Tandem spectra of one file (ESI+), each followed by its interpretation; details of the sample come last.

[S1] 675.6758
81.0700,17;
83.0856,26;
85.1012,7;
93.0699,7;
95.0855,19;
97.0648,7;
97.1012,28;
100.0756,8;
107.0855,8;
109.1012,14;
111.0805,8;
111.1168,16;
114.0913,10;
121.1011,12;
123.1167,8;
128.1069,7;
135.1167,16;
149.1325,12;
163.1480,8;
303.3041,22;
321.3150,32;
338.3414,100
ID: Fragment formulas: 338.3414 C22H44NO+, 321.3150 C22H41O+, 303.3041 C22H39+, 97.1012 C7H13+, 95.0855 C7H11+, 83.0856 C6H11+. The ion is C44H87N2O2+. Likely class: Fatty Acyls. Estimated probability 0.99. It comes off at 745 s.

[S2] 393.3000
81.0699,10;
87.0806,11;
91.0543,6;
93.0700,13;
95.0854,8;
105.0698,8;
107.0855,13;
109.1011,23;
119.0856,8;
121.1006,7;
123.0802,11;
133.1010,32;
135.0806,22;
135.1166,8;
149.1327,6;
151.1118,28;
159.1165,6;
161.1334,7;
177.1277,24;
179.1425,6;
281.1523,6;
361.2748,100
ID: The ion is C24H41O4+. Estimated probability 0.94. It comes off at 684 s.

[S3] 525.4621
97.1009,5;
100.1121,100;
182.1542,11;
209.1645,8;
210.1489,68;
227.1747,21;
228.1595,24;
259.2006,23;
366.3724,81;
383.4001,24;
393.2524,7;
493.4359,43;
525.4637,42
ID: Peaks explained: 366.3724 C24H48NO+, 210.1489 C12H20NO2+, 100.1121 C6H14N+. Likely formula C31H60N2O4 ([M+H]+, ion C31H61N2O4+). Likely class: Fatty Acyls. Estimated probability 0.97. It comes off at 707 s.

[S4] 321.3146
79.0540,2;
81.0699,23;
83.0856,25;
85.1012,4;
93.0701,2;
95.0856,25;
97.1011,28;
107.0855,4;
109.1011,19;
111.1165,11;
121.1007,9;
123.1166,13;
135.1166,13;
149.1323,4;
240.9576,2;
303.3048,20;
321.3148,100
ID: The ion is C22H41O+. Likely class: Fatty Acyls. Possibly formed in the source. Estimated probability 1.00. It comes off at 744 s.

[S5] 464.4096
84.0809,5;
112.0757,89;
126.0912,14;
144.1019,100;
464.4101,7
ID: Fragment formulas: 144.1019 C7H14NO2+, 126.0912 C7H12NO+, 112.0757 C6H10NO+, 84.0809 C5H10N+. The ion is C29H54NO3+. Estimated probability 0.91. It comes off at 768 s.

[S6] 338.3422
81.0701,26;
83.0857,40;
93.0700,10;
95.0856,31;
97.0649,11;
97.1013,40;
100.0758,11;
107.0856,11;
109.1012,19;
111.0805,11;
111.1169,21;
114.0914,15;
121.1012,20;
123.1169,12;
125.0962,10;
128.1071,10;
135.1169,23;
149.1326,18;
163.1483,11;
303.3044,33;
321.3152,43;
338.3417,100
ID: Fragment formulas: 321.3152 C22H41O+, 303.3044 C22H39+, 97.1013 C7H13+, 95.0856 C7H11+, 83.0857 C6H11+, 81.0701 C6H9+. Likely formula C22H43NO ([M+H]+, ion C22H44NO+). Likely class: Fatty Acyls. Estimated probability 0.97. It comes off at 785 s.

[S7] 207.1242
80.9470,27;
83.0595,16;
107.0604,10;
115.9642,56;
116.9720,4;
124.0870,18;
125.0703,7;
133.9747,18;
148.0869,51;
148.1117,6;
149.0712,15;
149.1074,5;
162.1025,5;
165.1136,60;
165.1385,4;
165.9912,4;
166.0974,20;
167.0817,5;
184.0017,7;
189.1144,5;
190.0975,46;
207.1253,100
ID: The ion is C10H15N4O+. Estimated probability 0.95. It comes off at 784 s.

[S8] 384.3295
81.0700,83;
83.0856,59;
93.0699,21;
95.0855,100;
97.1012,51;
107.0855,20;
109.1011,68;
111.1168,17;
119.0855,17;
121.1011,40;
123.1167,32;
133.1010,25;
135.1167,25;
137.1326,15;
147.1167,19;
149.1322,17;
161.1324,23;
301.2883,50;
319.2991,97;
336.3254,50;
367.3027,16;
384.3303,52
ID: Peaks explained: 319.2991 C22H39O+, 95.0855 C7H11+. Likely formula C23H45NOS ([M+H]+, ion C23H46NOS+). Estimated probability 0.85. It comes off at 713 s.

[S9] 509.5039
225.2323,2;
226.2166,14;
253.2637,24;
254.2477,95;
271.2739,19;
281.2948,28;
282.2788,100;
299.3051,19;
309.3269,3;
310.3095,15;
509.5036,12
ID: Fragment formulas: 299.3051 C18H39N2O+, 282.2788 C18H36NO+, 281.2948 C18H37N2+, 271.2739 C16H35N2O+, 254.2477 C16H32NO+, 253.2637 C16H33N2+. Likely formula C32H64N2O2 ([M+H]+, ion C32H65N2O2+). Likely class: Fatty Acyls. Estimated probability 0.94. It comes off at 718 s.
Possible structures for C32H64N2O2 [M+H]+ (probability): N-[2-(tetradecanoylamino)ethyl]hexadecanamide, CCCCCCCCCCCCCCCC(=O)NCCNC(=O)CCCCCCCCCCCCC, p=50%; other, p=50%

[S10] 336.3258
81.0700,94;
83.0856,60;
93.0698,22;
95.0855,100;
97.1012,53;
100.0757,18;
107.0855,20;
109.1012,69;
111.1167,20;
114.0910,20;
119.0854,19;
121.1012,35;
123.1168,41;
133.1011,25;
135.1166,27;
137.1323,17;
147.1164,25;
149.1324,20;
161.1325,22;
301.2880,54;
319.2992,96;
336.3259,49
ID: Fragment formulas: 319.2992 C22H39O+, 95.0855 C7H11+, 81.0700 C6H9+. The ion is C22H42NO+. Estimated probability 0.99. It comes off at 716 s.

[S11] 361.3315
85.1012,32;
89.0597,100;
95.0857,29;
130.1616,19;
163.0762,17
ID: Peaks explained: 95.0857 C7H11+, 85.1012 C6H13+. Ion formula probably C21H45O4+. Estimated probability 0.54. It comes off at 698 s.
Possible structures for C21H44O4 [M+H]+ (probability): 2-[2-(2-pentadecoxyethoxy)ethoxy]ethanol, CCCCCCCCCCCCCCCOCCOCCOCCO, p=18%; CCCC(C)(CC)CCOCCOCCOCCOC(C)(C)CCC, p=7%; other, p=75%

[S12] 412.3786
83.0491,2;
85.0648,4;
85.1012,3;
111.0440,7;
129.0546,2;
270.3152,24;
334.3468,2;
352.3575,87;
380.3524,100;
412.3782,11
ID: Peaks explained: 380.3524 C24H46NO2+, 352.3575 C23H46NO+, 270.3152 C18H40N+. Likely formula C25H49NO3 ([M+H]+, ion C25H50NO3+). Likely class: Fatty Acyls. Estimated probability 1.00. It comes off at 735 s.
Possible structures for C25H49NO3 [M+H]+ (probability): CCCCCCCCCCCCCCCCCCNC(=O)CCCCC(=O)OC (in silico), p=7%; CCCCCCCCCCCCCCCCCCNC(=O)CCCCCC(=O)O (in silico), p=5%; other, p=88%

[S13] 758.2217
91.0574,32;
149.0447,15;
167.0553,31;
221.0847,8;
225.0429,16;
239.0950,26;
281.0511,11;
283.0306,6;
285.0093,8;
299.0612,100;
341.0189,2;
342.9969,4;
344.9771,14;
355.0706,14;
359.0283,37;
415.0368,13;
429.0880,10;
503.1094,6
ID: Not annotated. It comes off at 775 s.

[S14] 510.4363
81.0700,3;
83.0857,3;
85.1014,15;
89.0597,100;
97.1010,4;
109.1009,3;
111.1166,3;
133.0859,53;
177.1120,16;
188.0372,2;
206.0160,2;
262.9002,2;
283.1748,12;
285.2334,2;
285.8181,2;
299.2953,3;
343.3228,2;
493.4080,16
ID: Likely formula C27H56O7 ([M+NH4]+, ion C27H60NO7+). Likely class: Organooxygen compounds. Estimated probability 0.97. It comes off at 695 s.
Possible structures for C27H56O7 [M+NH4]+ (probability): CCCCCCCCCCCCCCCOCCOCCOCCOCCOCCOCCO, p=50%; other, p=50%

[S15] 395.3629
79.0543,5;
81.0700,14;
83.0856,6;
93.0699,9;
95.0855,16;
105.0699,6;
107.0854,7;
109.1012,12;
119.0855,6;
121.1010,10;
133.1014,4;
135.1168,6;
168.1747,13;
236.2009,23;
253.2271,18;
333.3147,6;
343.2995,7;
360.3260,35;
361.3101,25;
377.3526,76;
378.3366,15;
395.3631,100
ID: Assigned ions: 377.3526 C24H45N2O+, 360.3260 C24H42NO+. The ion is C24H47N2O2+. Estimated probability 0.99. It comes off at 746 s.

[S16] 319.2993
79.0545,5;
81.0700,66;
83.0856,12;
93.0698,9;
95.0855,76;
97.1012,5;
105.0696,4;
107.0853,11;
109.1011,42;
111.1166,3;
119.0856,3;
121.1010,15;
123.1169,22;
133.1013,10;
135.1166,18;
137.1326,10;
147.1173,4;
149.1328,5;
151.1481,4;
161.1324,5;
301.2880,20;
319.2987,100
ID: The ion is C22H39O+. Likely class: Fatty Acyls. Estimated probability 1.00. It comes off at 705 s.

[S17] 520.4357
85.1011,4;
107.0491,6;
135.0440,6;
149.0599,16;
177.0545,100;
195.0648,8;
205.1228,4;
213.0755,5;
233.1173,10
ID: Likely formula C32H54O4 ([M+NH4]+, ion C32H58NO4+). Estimated probability 0.95. It comes off at 764 s.

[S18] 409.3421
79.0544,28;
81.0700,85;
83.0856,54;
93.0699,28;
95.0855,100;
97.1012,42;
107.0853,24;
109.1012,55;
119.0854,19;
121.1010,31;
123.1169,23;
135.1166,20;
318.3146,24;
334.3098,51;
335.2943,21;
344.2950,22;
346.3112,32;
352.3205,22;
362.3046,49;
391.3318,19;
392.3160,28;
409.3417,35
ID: The ion is C24H45N2O3+. Estimated probability 0.99. It comes off at 746 s.

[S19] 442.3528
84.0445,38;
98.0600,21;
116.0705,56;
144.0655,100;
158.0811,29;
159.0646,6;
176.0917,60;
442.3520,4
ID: The ion is C25H48NO5+. Likely class: Carboxylic acids and derivatives. Estimated probability 1.00. It comes off at 701 s.

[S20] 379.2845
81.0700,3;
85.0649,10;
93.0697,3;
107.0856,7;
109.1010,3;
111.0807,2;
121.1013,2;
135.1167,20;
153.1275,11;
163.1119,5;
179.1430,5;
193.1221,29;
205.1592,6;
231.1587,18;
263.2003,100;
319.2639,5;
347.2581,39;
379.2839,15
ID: Peaks explained: 347.2581 C22H35O3+, 263.2003 C17H27O2+, 193.1221 C12H17O2+, 135.1167 C10H15+. The ion is C23H39O4+. Estimated probability 0.94. It comes off at 693 s.

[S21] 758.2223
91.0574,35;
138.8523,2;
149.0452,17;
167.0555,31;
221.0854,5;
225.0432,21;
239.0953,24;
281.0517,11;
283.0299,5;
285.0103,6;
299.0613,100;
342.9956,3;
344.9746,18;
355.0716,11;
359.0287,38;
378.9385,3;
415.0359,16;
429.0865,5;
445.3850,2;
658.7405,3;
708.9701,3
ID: No confident match or formula. It comes off at 780 s.

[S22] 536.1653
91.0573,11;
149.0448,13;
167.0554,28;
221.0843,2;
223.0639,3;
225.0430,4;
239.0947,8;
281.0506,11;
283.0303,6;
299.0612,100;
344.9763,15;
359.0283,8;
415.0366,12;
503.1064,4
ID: Unassigned. It comes off at 724 s.

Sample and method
Source given for the study: environmental samples
Instrument: Q Exactive
Preparation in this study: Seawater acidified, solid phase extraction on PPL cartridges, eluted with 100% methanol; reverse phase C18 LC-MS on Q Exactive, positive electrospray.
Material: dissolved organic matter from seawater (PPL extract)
Extract: solid phase extraction (PPL), methanol
Method: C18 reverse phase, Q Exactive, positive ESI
Project: Lab ETNP 2017 and 2018
MassIVE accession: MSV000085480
